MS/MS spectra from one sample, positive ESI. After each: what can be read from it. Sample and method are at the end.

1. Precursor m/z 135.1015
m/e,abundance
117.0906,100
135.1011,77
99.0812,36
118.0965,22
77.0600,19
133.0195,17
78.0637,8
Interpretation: Ion C6H15O3+, likely [M+H]+ of C6H14O3; structure open. Likely class: Organooxygen compounds. Retention 0.8 min.

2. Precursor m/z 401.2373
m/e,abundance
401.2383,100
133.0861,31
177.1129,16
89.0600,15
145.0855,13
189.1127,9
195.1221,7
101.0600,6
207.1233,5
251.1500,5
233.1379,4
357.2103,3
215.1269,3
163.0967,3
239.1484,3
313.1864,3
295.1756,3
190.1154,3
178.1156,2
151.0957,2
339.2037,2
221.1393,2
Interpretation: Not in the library, but it fragments like Nonaethylene glycol (OCCOCCOCCOCCOCCOCCOCCOCCOCCO) offset by -14.0157 = -CH2. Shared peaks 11, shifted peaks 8. Formula C17H36O10, [M+H]+. Treat the relationship as a lead only. Retention 2.4 min.

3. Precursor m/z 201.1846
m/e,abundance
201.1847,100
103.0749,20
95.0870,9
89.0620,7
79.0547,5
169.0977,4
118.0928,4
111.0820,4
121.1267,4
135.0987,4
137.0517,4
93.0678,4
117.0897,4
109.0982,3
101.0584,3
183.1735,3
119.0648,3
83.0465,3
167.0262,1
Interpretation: The ion is C12H25O2+. Retention 6.3 min.
Chance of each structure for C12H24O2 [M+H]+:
Methyl undecanoate, CCCCCCCCCCC(=O)OC 0.23
Decyl acetate, CCCCCCCCCCOC(C)=O 0.17
Dodecanoic acid, CCCCCCCCCCCC(=O)O 0.07
other 0.53

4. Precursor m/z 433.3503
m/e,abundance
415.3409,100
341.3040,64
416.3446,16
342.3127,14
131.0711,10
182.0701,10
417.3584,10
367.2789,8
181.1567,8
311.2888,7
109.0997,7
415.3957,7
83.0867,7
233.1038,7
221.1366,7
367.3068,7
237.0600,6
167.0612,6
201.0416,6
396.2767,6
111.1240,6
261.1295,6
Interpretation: Ion formula probably C24H49O6+. Retention 7.4 min.
Chance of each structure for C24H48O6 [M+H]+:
3-(2,3-Dihydroxypropoxy)-2-hydroxypropyl stearate, CCCCCCCCCCCCCCCCCC(=O)OCC(O)COCC(O)CO 0.43
other 0.57

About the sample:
Sample origin: Homo sapiens
MS platform: maXis
Preparation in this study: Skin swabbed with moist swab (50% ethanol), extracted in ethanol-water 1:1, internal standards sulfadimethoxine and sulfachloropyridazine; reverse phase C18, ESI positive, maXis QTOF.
Material: facial skin swab
Clinical group: healthy
Method: C18 reverse phase, ESI positive, maXis
Extract: ethanol-water 1:1
Dataset: Shiseido skin samples
